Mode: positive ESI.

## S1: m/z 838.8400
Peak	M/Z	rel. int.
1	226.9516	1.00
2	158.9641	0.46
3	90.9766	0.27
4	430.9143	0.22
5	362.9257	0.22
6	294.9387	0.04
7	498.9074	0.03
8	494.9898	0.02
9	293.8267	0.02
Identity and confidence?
Unknown. Eluted at 453 s.

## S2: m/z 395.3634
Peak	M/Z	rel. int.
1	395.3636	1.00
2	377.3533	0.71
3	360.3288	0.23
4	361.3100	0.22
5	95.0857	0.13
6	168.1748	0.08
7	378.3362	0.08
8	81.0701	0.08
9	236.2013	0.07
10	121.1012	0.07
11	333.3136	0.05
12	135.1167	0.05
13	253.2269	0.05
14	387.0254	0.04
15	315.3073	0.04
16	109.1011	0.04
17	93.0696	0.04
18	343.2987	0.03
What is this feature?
Ion formula C24H47N2O2+; adduct and structure open. Confidence 0.99. Eluted at 373 s.
Assigned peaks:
  81.0701 C6H9+
  93.0696 C7H9+
  95.0857 C7H11+
  109.1011 C8H13+
  121.1012 C9H13+
  135.1167 C10H15+
  168.1748 C11H22N+
  236.2013 C15H26NO+
  253.2269 C15H29N2O+
  377.3533 C24H45N2O+ loss of H2O
  378.3362 C24H44NO2+ loss of NH3
  395.3636 precursor

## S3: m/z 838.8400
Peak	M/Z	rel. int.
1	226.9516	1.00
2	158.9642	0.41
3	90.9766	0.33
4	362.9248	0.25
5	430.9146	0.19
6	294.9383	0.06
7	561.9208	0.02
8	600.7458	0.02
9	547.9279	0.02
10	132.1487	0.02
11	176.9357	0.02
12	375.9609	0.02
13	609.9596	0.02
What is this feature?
Not annotated. Eluted at 446 s.

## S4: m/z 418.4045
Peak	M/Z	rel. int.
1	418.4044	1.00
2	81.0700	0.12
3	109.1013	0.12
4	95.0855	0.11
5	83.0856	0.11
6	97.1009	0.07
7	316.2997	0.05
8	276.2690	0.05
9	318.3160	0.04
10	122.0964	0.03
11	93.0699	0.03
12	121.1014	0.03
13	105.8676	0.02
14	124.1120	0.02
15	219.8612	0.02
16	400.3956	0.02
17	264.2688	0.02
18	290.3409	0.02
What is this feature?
Ion formula C28H52NO+; adduct and structure open. Confidence 0.98. Eluted at 395 s.
Assigned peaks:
  81.0700 C6H9+
  83.0856 C6H11+
  93.0699 C7H9+
  95.0855 C7H11+
  97.1009 C7H13+
  109.1013 C8H13+
  121.1014 C9H13+
  122.0964 C8H12N+
  124.1120 C8H14N+
  264.2688 C18H34N+
  276.2690 C19H34N+
  316.2997 C22H38N+
  318.3160 C22H40N+
  400.3956 C28H50N+ loss of H2O
  418.4044 precursor

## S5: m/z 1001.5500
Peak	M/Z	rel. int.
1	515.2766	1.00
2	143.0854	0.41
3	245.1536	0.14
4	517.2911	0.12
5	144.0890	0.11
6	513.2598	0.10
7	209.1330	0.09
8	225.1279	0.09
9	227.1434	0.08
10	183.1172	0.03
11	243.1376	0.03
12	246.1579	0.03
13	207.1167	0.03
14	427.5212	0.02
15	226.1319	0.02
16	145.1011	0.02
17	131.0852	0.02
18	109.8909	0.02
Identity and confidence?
No confident match or formula. Eluted at 347 s.

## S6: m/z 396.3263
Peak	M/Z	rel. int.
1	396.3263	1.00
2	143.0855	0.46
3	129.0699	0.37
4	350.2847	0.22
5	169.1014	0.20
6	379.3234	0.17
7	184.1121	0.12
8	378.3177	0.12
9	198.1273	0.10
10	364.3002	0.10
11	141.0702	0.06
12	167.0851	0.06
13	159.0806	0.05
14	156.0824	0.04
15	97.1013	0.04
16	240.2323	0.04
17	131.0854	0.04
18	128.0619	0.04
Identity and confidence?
Ion formula C27H42NO+; adduct and structure open. Confidence 0.99. Eluted at 354 s.
Assigned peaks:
  97.1013 C7H13+
  129.0699 C10H9+
  131.0854 C10H11+
  141.0702 C11H9+
  143.0855 C11H11+
  159.0806 C11H11O+
  167.0851 C13H11+
  169.1014 C13H13+
  184.1121 C13H14N+
  198.1273 C14H16N+
  240.2323 C15H30NO+
  350.2847 C25H36N+ loss of C2H6O
  364.3002 C26H38N+ loss of CH4O
  379.3234 C27H41N+•
  396.3263 precursor

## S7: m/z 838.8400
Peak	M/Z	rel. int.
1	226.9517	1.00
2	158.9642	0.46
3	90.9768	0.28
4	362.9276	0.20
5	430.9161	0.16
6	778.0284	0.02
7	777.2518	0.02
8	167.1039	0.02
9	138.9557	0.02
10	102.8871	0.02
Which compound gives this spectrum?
No confident match or formula. Eluted at 439 s.

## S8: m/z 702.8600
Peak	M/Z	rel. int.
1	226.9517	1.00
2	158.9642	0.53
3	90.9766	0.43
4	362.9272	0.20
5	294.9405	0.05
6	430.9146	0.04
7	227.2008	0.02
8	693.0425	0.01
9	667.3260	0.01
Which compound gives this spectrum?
No annotation. Eluted at 451 s.

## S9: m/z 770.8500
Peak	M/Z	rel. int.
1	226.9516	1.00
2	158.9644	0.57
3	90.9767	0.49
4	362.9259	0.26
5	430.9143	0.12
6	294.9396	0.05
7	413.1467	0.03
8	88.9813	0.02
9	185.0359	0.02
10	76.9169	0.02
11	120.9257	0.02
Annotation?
Not annotated. Eluted at 426 s.

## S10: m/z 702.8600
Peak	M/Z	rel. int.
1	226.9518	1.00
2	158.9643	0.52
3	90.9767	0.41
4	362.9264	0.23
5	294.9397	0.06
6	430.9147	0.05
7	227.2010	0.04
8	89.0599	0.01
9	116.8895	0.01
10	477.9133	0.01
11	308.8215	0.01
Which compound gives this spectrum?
No confident match or formula. Eluted at 434 s.

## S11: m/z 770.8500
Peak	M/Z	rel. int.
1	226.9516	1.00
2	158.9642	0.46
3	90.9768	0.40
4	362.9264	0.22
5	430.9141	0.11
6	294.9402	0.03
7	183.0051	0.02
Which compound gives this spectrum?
No confident match or formula. Eluted at 453 s.

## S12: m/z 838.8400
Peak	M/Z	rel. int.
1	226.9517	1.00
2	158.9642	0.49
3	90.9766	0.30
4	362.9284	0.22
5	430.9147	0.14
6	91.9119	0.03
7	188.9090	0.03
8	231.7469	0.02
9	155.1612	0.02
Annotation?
Not annotated. Eluted at 429 s.

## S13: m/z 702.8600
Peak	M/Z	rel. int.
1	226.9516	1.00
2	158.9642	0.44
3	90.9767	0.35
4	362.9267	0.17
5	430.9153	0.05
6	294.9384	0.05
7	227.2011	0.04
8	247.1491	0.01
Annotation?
Unassigned. Eluted at 429 s.

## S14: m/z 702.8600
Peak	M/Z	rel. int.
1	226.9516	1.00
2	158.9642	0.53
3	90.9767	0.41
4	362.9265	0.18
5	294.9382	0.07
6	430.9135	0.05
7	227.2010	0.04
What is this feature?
No annotation. Eluted at 445 s.

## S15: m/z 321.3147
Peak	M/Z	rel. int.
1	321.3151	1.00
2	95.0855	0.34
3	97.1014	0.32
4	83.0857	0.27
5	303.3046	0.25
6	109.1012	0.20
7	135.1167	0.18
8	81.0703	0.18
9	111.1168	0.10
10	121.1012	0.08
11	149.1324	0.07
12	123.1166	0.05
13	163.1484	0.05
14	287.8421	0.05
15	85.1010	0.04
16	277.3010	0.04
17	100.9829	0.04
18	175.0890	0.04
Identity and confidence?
Tentative composition C22H41O+. Another ion of the same compound would help confirm this. Confidence 0.87. Eluted at 372 s.
Assigned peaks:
  81.0703 C6H9+
  83.0857 C6H11+
  85.1010 C6H13+
  95.0855 C7H11+
  97.1014 C7H13+
  109.1012 C8H13+
  111.1168 C8H15+
  121.1012 C9H13+
  123.1166 C9H15+
  135.1167 C10H15+
  149.1324 C11H17+
  163.1484 C12H19+
  303.3046 C22H39+ loss of H2O
  321.3151 precursor

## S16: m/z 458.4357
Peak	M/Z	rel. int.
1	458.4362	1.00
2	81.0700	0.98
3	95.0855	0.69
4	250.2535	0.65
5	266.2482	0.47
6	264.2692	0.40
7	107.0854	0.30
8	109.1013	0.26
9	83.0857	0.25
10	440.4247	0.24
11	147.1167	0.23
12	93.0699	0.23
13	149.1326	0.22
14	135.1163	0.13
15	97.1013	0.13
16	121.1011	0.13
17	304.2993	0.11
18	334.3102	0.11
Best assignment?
Ion formula C31H56NO+; adduct and structure open. Confidence 0.98. Eluted at 412 s.
Assigned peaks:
  81.0700 C6H9+
  83.0857 C6H11+
  93.0699 C7H9+
  95.0855 C7H11+
  97.1013 C7H13+
  107.0854 C8H11+
  109.1013 C8H13+
  121.1011 C9H13+
  135.1163 C10H15+
  147.1167 C11H15+
  149.1326 C11H17+
  250.2535 C17H32N+
  264.2692 C18H34N+
  266.2482 C17H32NO+
  304.2993 C21H38N+
  334.3102 C22H40NO+
  440.4247 C31H54N+ loss of H2O
  458.4362 precursor

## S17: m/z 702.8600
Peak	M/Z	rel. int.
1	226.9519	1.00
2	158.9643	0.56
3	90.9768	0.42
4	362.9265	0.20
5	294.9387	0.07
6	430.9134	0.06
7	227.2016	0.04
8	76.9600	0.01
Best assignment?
Unassigned. Eluted at 440 s.

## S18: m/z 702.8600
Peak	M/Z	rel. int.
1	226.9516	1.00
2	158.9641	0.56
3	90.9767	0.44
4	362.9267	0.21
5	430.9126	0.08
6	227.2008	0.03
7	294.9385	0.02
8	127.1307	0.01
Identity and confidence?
No confident match or formula. Eluted at 407 s.

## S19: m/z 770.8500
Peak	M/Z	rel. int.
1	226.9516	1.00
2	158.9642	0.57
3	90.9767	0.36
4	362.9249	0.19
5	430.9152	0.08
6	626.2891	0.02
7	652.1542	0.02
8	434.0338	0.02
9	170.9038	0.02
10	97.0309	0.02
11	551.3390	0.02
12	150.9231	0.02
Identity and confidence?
Unassigned. Eluted at 447 s.

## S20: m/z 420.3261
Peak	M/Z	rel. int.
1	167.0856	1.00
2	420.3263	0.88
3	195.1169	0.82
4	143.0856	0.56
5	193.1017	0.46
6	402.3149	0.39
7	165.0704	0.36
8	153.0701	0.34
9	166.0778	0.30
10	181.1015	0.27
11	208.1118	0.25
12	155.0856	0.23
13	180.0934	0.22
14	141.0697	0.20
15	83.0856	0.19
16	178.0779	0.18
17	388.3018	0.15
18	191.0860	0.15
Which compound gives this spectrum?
Level 4: C29H41NO | [M+H]+. Eluted at 353 s.
Assigned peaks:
  83.0856 C6H11+
  141.0697 C11H9+
  143.0856 C11H11+
  153.0701 C12H9+
  155.0856 C12H11+
  165.0704 C13H9+
  166.0778 C13H10+•
  167.0856 C13H11+
  178.0779 C14H10+•
  180.0934 C14H12+•
  181.1015 C14H13+
  191.0860 C15H11+
  193.1017 C15H13+
  195.1169 C15H15+
  208.1118 C15H14N+
  388.3018 C28H38N+ loss of CH4O
  402.3149 C29H40N+ loss of H2O
  420.3263 precursor

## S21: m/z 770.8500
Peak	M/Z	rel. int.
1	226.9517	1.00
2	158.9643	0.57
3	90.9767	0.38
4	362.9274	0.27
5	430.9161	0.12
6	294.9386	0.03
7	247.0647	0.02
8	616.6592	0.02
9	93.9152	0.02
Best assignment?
Unassigned. Eluted at 442 s.

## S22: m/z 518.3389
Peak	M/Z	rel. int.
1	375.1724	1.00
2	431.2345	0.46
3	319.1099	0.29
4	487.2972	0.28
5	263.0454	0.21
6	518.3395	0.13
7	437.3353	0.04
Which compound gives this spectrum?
No annotation. Eluted at 350 s.

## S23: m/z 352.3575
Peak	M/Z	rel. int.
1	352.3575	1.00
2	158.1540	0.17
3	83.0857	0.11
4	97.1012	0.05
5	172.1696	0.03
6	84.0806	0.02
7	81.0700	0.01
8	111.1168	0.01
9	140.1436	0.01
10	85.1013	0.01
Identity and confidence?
C23H46NO+; most likely C23H45NO as [M+H]+. No structure assigned. Confidence 0.71. Eluted at 366 s.
Assigned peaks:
  81.0700 C6H9+
  83.0857 C6H11+
  84.0806 C5H10N+
  97.1012 C7H13+
  111.1168 C8H15+
  158.1540 C9H20NO+
  172.1696 C10H22NO+
  352.3575 precursor

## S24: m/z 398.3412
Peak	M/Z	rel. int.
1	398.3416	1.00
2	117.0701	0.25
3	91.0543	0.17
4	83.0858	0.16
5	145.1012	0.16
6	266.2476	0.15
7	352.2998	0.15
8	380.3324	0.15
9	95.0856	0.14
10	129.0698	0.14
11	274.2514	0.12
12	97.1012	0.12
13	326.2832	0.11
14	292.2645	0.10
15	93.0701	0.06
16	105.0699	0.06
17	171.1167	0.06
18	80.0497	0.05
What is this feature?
C27H44NO+; most likely C27H43NO as [M+H]+. No structure assigned. Confidence 0.85. Eluted at 360 s.
Assigned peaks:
  80.0497 C5H6N+
  83.0858 C6H11+
  91.0543 C7H7+
  93.0701 C7H9+
  95.0856 C7H11+
  97.1012 C7H13+
  105.0699 C8H9+
  117.0701 C9H9+
  129.0698 C10H9+
  145.1012 C11H13+
  171.1167 C13H15+
  266.2476 C17H32NO+
  292.2645 C19H34NO+
  326.2832 C23H36N+ loss of C4H8O
  352.2998 C25H38N+ loss of C2H6O
  380.3324 C27H42N+ loss of H2O
  398.3416 precursor

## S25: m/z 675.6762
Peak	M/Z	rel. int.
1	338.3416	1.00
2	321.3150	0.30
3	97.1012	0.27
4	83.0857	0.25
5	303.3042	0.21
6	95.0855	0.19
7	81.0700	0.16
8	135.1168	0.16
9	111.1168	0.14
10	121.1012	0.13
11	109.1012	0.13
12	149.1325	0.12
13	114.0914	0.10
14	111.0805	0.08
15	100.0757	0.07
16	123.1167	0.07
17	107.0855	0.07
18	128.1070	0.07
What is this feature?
Ion formula C44H87N2O2+; adduct and structure open. Likely class: Fatty Acyls. Confidence 0.99. Eluted at 371 s.
Assigned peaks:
  81.0700 C6H9+
  83.0857 C6H11+
  95.0855 C7H11+
  97.1012 C7H13+
  100.0757 C5H10NO+
  107.0855 C8H11+
  109.1012 C8H13+
  111.0805 C7H11O+
  111.1168 C8H15+
  114.0914 C6H12NO+
  121.1012 C9H13+
  123.1167 C9H15+
  128.1070 C7H14NO+
  135.1168 C10H15+
  149.1325 C11H17+
  303.3042 C22H39+
  321.3150 C22H41O+
  338.3416 C22H44NO+

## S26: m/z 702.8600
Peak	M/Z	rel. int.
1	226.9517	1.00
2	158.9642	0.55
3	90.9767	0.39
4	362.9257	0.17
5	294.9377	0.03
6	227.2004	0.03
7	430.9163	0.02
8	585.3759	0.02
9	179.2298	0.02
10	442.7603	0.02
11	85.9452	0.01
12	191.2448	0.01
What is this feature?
Unknown. Eluted at 401 s.

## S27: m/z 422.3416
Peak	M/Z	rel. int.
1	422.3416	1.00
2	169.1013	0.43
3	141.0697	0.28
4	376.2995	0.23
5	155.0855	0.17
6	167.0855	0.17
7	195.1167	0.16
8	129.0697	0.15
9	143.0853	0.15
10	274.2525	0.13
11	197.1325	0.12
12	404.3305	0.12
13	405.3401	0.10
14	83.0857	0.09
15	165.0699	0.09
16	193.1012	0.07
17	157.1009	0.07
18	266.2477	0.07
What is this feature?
Tentative composition C29H44NO+. Confidence 0.65. Eluted at 360 s.
Assigned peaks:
  83.0857 C6H11+
  129.0697 C10H9+
  141.0697 C11H9+
  143.0853 C11H11+
  155.0855 C12H11+
  157.1009 C12H13+
  165.0699 C13H9+
  167.0855 C13H11+
  169.1013 C13H13+
  193.1012 C15H13+
  195.1167 C15H15+
  197.1325 C15H17+
  266.2477 C17H32NO+
  274.2525 C19H32N+
  376.2995 C27H38N+ loss of C2H6O
  404.3305 C29H42N+ loss of H2O
  405.3401 C29H43N+•
  422.3416 precursor

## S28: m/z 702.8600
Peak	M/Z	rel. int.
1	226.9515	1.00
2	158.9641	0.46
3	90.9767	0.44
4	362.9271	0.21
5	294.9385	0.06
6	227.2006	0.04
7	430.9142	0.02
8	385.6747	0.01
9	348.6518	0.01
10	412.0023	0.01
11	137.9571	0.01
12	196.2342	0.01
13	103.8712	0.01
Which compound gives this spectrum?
Unknown. Eluted at 418 s.

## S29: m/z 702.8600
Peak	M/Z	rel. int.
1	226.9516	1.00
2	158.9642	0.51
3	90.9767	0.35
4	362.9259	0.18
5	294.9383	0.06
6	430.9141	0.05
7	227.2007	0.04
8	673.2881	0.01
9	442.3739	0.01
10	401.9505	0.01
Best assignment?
No confident match or formula. Eluted at 423 s.

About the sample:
Species: Pseudomonas chlororaphis
Instrument: Q Exactive
Time: 48 h
Treatment: monoculture
Strain: PCL1606
Medium: King's B agar
Data set: PCL1606-amyloliquefaciens defin
MassIVE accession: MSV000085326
